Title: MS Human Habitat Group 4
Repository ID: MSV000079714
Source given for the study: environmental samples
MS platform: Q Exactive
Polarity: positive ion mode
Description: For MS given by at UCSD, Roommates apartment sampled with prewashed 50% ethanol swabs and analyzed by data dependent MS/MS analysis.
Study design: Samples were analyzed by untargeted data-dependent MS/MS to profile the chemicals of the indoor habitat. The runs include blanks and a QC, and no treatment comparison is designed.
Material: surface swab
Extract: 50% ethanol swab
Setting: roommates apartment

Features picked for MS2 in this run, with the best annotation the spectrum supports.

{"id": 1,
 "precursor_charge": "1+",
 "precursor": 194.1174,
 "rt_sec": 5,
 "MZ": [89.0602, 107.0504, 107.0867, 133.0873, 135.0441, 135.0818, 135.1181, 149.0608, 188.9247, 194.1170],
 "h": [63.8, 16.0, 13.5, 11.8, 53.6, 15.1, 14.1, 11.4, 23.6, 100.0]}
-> Composition C11H16NO2+; not identified further.
Peak assignments: 135.0441 = C8H7O2+ loss of C3H9N | 149.0608 = C9H9O2+ loss of C2H7N | 194.1170 = C11H16NO2+ (precursor)

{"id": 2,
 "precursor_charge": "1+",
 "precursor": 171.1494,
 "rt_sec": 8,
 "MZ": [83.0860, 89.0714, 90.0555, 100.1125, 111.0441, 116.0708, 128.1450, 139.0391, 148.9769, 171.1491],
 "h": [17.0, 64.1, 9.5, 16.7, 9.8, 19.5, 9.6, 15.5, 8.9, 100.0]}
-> Likely formula C9H18N2O ([M+H]+, ion C9H19N2O+).
Peak assignments: 83.0860 = C6H11+ loss of C3H8N2O | 89.0714 = C3H9N2O+ loss of C6H10 | 100.1125 = C6H14N+ loss of C3H5NO | 171.1491 = C9H19N2O+ (precursor)

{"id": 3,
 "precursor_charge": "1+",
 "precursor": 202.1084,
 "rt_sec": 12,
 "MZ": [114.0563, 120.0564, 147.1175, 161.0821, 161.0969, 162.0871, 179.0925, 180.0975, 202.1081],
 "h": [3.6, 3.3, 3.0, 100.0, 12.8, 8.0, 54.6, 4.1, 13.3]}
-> Composition C10H12N5+; not identified further.
Peak assignments: 161.0821 = C8H9N4+ loss of C2H3N | 202.1081 = C10H12N5+ (precursor)

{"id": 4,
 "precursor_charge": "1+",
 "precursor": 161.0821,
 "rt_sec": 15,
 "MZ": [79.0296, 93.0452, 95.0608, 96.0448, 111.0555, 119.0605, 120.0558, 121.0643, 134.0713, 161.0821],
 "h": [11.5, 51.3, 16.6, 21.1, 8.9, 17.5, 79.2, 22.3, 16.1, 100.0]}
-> Composition C8H9N4+; not identified further.
Peak assignments: 79.0296 = C4H3N2+ loss of C4H6N2 | 93.0452 = C5H5N2+ loss of C3H4N2 | 95.0608 = C5H7N2+ loss of C3H2N2 | 119.0605 = C7H7N2+ loss of CH2N2 | 120.0558 = C6H6N3+ loss of C2H3N | 121.0643 = C6H7N3+• | 134.0713 = C7H8N3+ loss of HCN | 161.0821 = C8H9N4+ (precursor)

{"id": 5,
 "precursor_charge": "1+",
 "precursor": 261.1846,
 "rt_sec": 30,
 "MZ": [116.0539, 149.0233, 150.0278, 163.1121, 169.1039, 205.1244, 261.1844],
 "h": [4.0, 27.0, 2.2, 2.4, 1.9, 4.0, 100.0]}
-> Unknown.

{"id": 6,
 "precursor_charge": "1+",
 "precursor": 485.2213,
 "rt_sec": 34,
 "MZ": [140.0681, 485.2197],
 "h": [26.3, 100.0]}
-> Unknown.

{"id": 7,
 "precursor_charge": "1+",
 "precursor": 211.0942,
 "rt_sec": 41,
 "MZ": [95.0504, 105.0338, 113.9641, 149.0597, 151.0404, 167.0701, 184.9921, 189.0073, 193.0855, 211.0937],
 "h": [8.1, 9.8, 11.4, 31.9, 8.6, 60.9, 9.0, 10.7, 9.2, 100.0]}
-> Not annotated.

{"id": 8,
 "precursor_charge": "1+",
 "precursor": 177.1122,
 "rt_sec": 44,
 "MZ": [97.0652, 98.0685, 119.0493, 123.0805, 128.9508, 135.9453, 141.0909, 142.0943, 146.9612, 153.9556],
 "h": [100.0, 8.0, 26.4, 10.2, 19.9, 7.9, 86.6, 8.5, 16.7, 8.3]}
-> Likely formula C8H16O4 ([M+H]+, ion C8H17O4+).
Chance of each structure for C8H16O4 [M+H]+: CC(O)C1(O)CCC(O)OC1C (in silico) 18% | 2,3-Dihydropyrenophorolic acid, CC(O)CCC(O)CCC(=O)O 4% | other 78%
Peak assignments: 97.0652 = C6H9O+ loss of C2H8O3 | 123.0805 = C8H11O+ loss of 3 H2O | 141.0909 = C8H13O2+ loss of 2 H2O

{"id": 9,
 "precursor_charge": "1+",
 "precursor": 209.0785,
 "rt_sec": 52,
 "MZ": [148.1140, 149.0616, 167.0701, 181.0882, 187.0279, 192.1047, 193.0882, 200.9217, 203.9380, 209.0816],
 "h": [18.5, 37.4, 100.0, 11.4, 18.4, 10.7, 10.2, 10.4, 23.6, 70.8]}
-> Unknown.

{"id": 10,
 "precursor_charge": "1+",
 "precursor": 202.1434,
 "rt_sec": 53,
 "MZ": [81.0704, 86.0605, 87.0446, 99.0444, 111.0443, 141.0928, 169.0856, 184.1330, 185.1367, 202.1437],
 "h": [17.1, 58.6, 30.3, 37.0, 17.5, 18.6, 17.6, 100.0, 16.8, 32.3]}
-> Likely formula C10H19NO3 ([M+H]+, ion C10H20NO3+).
Peak assignments: 81.0704 = C6H9+ | 86.0605 = C4H8NO+ | 87.0446 = C4H7O2+ | 99.0444 = C5H7O2+ | 111.0443 = C6H7O2+ loss of C4H13NO | 184.1330 = C10H18NO2+ loss of H2O | 202.1437 = C10H20NO3+ (precursor)

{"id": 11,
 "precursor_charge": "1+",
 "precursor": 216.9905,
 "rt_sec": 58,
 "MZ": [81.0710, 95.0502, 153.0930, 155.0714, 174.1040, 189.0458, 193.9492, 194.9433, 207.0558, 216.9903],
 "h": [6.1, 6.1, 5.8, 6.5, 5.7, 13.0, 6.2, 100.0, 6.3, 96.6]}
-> No confident match or formula.

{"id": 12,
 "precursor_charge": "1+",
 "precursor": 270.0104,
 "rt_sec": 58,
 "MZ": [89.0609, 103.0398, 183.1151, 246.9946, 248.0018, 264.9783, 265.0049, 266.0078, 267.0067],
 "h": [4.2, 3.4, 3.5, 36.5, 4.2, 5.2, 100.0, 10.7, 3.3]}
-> Unknown.
